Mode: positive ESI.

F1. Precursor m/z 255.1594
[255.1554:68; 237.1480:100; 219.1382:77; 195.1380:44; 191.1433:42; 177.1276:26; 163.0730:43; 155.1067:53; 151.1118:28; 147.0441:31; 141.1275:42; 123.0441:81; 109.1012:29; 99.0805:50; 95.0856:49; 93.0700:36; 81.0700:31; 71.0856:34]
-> Unassigned. Retention 232 s.

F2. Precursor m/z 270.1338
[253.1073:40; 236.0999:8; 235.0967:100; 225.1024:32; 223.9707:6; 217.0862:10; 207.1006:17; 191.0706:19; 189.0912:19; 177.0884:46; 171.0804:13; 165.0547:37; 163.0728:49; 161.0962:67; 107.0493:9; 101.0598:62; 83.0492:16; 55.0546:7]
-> Likely formula C13H16O5 ([M+NH4]+, ion C13H20NO5+). Confidence 1.00. Retention 232 s.
Fragment ions: 253.1073 = C13H17O5+ (NH3 lost); 235.0967 = C13H15O4+ (H2O + NH3 lost); 217.0862 = C13H13O3+ (2 H2O + NH3 lost); 191.0706 = C11H11O3+ (C2H9NO2 lost); 189.0912 = C12H13O2+ (CH7NO3 lost); 171.0804 = C12H11O+ (CH9NO4 lost); 165.0547 = C9H9O3+; 161.0962 = C11H13O+; 107.0493 = C7H7O+; 101.0598 = C5H9O2+; 83.0492 = C5H7O+; 55.0546 = C4H7+

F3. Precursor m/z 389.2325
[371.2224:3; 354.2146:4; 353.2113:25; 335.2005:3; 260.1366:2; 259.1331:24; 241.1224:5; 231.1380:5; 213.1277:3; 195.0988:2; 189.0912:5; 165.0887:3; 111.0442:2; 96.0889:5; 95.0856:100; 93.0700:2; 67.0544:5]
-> Composition C23H33O5+; not identified further. Confidence 0.99. Retention 232 s.
Fragment ions: 353.2113 = C23H29O3+ (2 H2O lost); 259.1331 = C16H19O3+; 241.1224 = C16H17O2+; 231.1380 = C15H19O2+; 189.0912 = C12H13O2+; 95.0856 = C7H11+; 67.0544 = C5H7+

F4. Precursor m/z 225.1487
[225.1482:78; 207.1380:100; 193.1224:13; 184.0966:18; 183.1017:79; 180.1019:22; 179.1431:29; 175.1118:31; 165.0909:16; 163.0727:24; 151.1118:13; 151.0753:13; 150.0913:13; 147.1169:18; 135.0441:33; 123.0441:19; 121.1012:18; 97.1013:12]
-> Composition C13H21O3+; not identified further. Confidence 1.00. Retention 232 s.
Fragment ions: 225.1482 = C13H21O3+ (precursor); 207.1380 = C13H19O2+ (H2O lost); 193.1224 = C12H17O2+ (CH4O lost); 183.1017 = C10H15O3+ (C3H6 lost); 179.1431 = C12H19O+ (CH2O2 lost); 175.1118 = C12H15O+ (CH6O2 lost); 165.0909 = C10H13O2+ (C3H8O lost); 151.1118 = C10H15O+ (C3H6O2 lost); 151.0753 = C9H11O2+ (C4H10O lost); 147.1169 = C11H15+ (C2H6O3 lost); 123.0441 = C7H7O2+; 97.1013 = C7H13+

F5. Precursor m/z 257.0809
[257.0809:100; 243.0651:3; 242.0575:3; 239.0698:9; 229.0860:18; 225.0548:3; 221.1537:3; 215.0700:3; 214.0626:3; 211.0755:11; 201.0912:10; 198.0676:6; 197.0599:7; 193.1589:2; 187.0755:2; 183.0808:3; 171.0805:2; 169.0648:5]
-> Composition C15H13O4+; not identified further. Confidence 1.00. Retention 233 s.
Fragment ions: 257.0809 = C15H13O4+ (precursor); 243.0651 = C14H11O4+ (CH2 lost); 242.0575 = C14H10O4+•; 239.0698 = C15H11O3+ (H2O lost); 229.0860 = C14H13O3+ (CO lost); 225.0548 = C14H9O3+ (CH4O lost); 215.0700 = C13H11O3+ (C2H2O lost); 214.0626 = C13H10O3+•; 211.0755 = C14H11O2+ (CH2O2 lost); 201.0912 = C13H13O2+ (C2O2 lost); 198.0676 = C13H10O2+•; 197.0599 = C13H9O2+ (C2H4O2 lost); 187.0755 = C12H11O2+ (C3H2O2 lost); 183.0808 = C13H11O+ (C2H2O3 lost); 171.0805 = C12H11O+ (C3H2O3 lost); 169.0648 = C12H9O+ (C3H4O3 lost)

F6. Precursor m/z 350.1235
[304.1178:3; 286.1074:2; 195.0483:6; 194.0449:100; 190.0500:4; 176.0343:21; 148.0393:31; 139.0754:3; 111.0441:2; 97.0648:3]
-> Composition C17H20NO7+; not identified further. Confidence 0.98. Retention 235 s.
Fragment ions: 194.0449 = C9H8NO4+; 190.0500 = C10H8NO3+; 176.0343 = C9H6NO3+; 148.0393 = C8H6NO2+

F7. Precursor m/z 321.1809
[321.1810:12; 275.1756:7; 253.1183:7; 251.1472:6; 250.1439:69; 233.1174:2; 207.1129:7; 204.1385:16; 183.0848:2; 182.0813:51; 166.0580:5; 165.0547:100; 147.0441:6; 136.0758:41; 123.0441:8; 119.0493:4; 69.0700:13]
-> Likely formula C17H24N2O4 ([M+H]+, ion C17H25N2O4+). Confidence 0.78. Retention 236 s.
Fragment ions: 321.1810 = C17H25N2O4+ (precursor); 275.1756 = C16H23N2O2+ (CH2O2 lost); 253.1183 = C12H17N2O4+ (C5H8 lost); 250.1439 = C14H20NO3+ (C3H5NO lost); 207.1129 = C11H15N2O2+; 204.1385 = C13H18NO+; 182.0813 = C9H12NO3+; 165.0547 = C9H9O3+; 147.0441 = C9H7O2+; 136.0758 = C8H10NO+; 123.0441 = C7H7O2+; 69.0700 = C5H9+
Structure candidates for C17H24N2O4 [M+H]+, most likely first: CC(C)=CCOc1ccc(CC(NC(=O)C(C)N)C(=O)O)cc1 (in silico) 0.15; something else 0.85

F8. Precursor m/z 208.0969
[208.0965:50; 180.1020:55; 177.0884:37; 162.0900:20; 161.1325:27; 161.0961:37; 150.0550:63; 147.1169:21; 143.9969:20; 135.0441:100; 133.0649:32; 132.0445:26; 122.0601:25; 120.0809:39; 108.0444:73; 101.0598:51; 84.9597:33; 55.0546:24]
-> Composition C11H14NO3+; not identified further. Confidence 0.98. Retention 236 s.
Fragment ions: 208.0965 = C11H14NO3+ (precursor); 180.1020 = C10H14NO2+ (CO lost); 150.0550 = C8H8NO2+ (C3H6O lost); 135.0441 = C8H7O2+ (C3H7NO lost); 133.0649 = C9H9O+ (C2H5NO2 lost); 132.0445 = C8H6NO+ (C3H8O2 lost); 122.0601 = C7H8NO+ (C4H6O2 lost); 120.0809 = C8H10N+ (C3H4O3 lost); 108.0444 = C6H6NO+; 101.0598 = C5H9O2+; 55.0546 = C4H7+

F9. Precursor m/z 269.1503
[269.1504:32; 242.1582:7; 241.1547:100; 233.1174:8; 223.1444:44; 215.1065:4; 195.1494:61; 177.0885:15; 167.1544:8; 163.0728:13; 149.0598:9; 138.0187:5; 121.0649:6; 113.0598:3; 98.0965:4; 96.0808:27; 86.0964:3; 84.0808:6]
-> Likely formula C13H20N2O4 ([M+H]+, ion C13H21N2O4+). Confidence 0.94. Retention 239 s.
Fragment ions: 269.1504 = C13H21N2O4+ (precursor); 241.1547 = C12H21N2O3+ (CO lost); 223.1444 = C12H19N2O2+ (CH2O2 lost); 195.1494 = C11H19N2O+ (C2H2O3 lost); 167.1544 = C10H19N2+; 149.0598 = C9H9O2+; 138.0187 = C6H4NO3+; 121.0649 = C8H9O+; 96.0808 = C6H10N+; 84.0808 = C5H10N+
Structure candidates for C13H20N2O4 [M+H]+, most likely first: Gramipiperazine B, CCC(C)C1NC(=O)C2CCCC(C(=O)O)N2C1=O 0.25; CC(C)CC1NC(=O)C2CCCC(C(=O)O)N2C1=O (in silico) 0.03; something else 0.72

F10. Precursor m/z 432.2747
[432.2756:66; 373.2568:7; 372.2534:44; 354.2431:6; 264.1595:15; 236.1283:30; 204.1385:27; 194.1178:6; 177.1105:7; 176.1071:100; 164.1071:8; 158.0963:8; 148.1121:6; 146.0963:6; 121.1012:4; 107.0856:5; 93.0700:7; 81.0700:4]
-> Ion formula probably C25H38NO5+. Confidence 0.83. Retention 239 s.
Fragment ions: 432.2756 = C25H38NO5+ (precursor); 372.2534 = C23H34NO3+ (C2H4O2 lost); 354.2431 = C23H32NO2+ (C2H6O3 lost); 264.1595 = C15H22NO3+; 236.1283 = C13H18NO3+; 204.1385 = C13H18NO+; 194.1178 = C11H16NO2+; 176.1071 = C11H14NO+; 164.1071 = C10H14NO+; 158.0963 = C11H12N+; 148.1121 = C10H14N+; 146.0963 = C10H12N+; 107.0856 = C8H11+; 93.0700 = C7H9+; 81.0700 = C6H9+

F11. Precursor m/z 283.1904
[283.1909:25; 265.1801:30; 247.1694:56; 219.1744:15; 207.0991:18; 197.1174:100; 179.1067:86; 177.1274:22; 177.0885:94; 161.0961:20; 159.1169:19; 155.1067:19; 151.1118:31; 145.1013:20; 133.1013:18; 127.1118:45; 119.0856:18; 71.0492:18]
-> Composition C16H27O4+; not identified further. Confidence 0.99. Retention 240 s.
Fragment ions: 283.1909 = C16H27O4+ (precursor); 265.1801 = C16H25O3+ (H2O lost); 247.1694 = C16H23O2+ (2 H2O lost); 219.1744 = C15H23O+ (CH2O2 + H2O lost); 197.1174 = C11H17O3+ (C5H10O lost); 179.1067 = C11H15O2+; 177.1274 = C12H17O+; 155.1067 = C9H15O2+; 151.1118 = C10H15O+; 145.1013 = C11H13+; 127.1118 = C8H15O+; 119.0856 = C9H11+; 71.0492 = C4H7O+

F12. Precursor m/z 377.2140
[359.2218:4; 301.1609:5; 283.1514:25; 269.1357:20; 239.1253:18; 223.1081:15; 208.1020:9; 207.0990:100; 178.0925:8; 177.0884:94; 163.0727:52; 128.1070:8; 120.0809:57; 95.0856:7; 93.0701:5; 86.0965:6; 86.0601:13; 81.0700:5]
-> Level 3: C14H28N6O6 | [M+H]+ | C(OC)N(COC)c1nc(N(CO)COC)nc(N(COC)COC)n1 or isomer. Retention 240 s.
Fragment ions: 283.1514 = C11H19N6O3+ (C3H10O3 lost); 207.0990 = C8H11N6O+; 177.0884 = C7H9N6+; 163.0727 = C6H7N6+; 95.0856 = C7H11+; 93.0701 = C7H9+; 81.0700 = C6H9+

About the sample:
Sample origin: Alternaria
Instrument: Q Exactive
Material: fungal culture extract
Extract: ethyl acetate
Method: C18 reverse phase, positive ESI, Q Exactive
Time: 3 weeks
Title: Chemical and Genetic Fungal Diversity
